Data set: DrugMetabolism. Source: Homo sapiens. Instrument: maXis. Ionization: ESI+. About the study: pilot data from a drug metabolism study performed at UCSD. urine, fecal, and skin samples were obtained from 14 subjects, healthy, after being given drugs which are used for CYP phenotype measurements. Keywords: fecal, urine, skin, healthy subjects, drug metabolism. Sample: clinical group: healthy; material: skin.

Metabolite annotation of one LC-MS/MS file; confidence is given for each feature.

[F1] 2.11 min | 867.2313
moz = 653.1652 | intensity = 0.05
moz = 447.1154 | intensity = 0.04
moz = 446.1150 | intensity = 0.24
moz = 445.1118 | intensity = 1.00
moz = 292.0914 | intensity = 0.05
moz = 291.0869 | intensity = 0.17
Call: Composition C40H44NaO20+; not identified further. Likely class: Flavonoids.
Peaks:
291.0869 = C15H15O6+

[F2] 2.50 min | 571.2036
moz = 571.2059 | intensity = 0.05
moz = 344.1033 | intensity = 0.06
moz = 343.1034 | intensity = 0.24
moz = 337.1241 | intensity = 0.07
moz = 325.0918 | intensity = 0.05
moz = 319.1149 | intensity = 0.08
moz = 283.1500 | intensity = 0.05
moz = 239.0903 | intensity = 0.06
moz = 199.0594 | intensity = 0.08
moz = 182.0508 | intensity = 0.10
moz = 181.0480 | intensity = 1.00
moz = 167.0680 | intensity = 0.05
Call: C26H35O14+; most likely C26H34O14 as [M+H]+. No structure assigned.
Peaks:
571.2059 = C26H35O14+ (precursor)
343.1034 = C15H19O9+
337.1241 = C17H21O7+
325.0918 = C15H17O8+
319.1149 = C17H19O6+
283.1500 = C15H23O5+
239.0903 = C12H15O5+
199.0594 = C9H11O5+
181.0480 = C9H9O4+
167.0680 = C9H11O3+

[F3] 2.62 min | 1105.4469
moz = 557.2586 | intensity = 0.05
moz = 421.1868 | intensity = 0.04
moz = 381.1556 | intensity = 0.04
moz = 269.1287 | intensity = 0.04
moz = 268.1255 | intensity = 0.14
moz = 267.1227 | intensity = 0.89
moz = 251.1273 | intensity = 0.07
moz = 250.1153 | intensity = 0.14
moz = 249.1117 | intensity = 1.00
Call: Composition C54H73O24+; not identified further. Likely class: Lignan glycosides.
Peaks:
381.1556 = C19H25O8+
267.1227 = C14H19O5+
251.1273 = C14H19O4+
249.1117 = C14H17O4+
Chance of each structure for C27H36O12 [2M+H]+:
Lyoniside, COc1cc(C2c3c(cc(OC)c(O)c3OC)CC(CO)C2COC2OCC(O)C(O)C2O)cc(OC)c1O, p=0.30
COc1cc(C2c3c(cc(OC)c(OC4OCC(O)C(O)C4O)c3OC)CC(CO)C2CO)cc(OC)c1O, p=0.12
COc1cc(C2c3c(cc(OC)c(O)c3OC)CC(COC3C(O)OCC(O)C3O)C2CO)cc(OC)c1O, p=0.04
other, p=0.54

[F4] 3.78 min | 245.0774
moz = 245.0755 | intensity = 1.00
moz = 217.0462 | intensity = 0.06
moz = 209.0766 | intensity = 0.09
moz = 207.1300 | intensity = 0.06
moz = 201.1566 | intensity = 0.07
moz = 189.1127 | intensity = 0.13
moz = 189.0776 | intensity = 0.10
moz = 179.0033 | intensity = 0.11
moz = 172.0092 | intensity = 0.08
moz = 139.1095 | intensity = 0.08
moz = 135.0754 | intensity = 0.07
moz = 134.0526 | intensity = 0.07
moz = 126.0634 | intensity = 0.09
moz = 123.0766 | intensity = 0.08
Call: Unknown.

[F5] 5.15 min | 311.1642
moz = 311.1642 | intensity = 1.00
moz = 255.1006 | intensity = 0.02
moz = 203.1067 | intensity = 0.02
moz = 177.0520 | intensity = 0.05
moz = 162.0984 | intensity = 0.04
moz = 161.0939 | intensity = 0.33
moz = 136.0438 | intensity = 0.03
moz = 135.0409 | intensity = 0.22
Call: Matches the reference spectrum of Avobenzone. Formula C20H22O3, ion [M+H]+, structure COc1ccc(C(=O)CC(=O)c2ccc(C(C)(C)C)cc2)cc1. Class: Linear 1,3-diarylpropanoids.
Peaks:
311.1642 = C20H23O3+ (precursor)
255.1006 = C16H15O3+ (loss of C4H8)
203.1067 = C13H15O2+
177.0520 = C10H9O3+
161.0939 = C11H13O+

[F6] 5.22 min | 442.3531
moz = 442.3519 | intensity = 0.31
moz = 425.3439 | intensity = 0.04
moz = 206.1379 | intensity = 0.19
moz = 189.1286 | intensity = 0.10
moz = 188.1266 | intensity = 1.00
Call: C25H48NO5+; most likely C25H47NO5 as [M+H]+. No structure assigned. Likely class: Fatty Acyls.
Peaks:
206.1379 = C9H20NO4+
188.1266 = C9H18NO3+

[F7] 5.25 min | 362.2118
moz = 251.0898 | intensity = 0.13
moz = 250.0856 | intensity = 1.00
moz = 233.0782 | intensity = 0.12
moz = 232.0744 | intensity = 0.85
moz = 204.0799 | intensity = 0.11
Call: [M+H]+ of Octocrylene (C24H27NO2); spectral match. c1ccccc1C(=C(C#N)C(=O)OCC(CC)CCCC)c1ccccc1. Compound class: Benzenoids / Benzene and substituted derivatives.
Peaks:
250.0856 = C16H12NO2+
232.0744 = C16H10NO+
204.0799 = C15H10N+

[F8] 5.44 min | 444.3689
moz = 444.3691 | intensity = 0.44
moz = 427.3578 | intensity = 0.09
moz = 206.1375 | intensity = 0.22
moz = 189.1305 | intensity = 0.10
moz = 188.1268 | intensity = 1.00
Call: C25H50NO5+; most likely C25H49NO5 as [M+H]+. No structure assigned. Likely class: Fatty Acyls.
Peaks:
444.3691 = C25H50NO5+ (precursor)
206.1375 = C9H20NO4+
188.1268 = C9H18NO3+
Chance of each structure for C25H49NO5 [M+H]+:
CCCCCCCCCCCCCCCC(=O)OCCCNC(=O)C(O)C(C)(C)CO (in silico), p=0.21
CCCCCCCCCCCCCCCC(=O)OCC(C)(C)C(O)C(=O)NCCCO, p=0.06
other, p=0.73

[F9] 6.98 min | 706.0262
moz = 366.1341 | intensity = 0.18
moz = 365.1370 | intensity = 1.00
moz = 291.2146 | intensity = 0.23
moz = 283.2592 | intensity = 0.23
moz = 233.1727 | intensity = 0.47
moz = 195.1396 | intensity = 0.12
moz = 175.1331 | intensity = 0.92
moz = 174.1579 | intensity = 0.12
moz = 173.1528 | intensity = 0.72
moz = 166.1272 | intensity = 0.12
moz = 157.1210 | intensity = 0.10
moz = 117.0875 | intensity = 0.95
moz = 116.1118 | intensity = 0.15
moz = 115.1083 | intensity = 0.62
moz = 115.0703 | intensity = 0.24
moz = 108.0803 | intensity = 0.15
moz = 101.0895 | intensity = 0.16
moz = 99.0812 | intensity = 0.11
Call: Ion C20H23BrF2N5O16+; neutral C20H22BrF2N5O16, RDBE 11; structure open.
Peaks:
173.1528 = C10H21O2+
157.1210 = C9H17O2+
99.0812 = C6H11O+
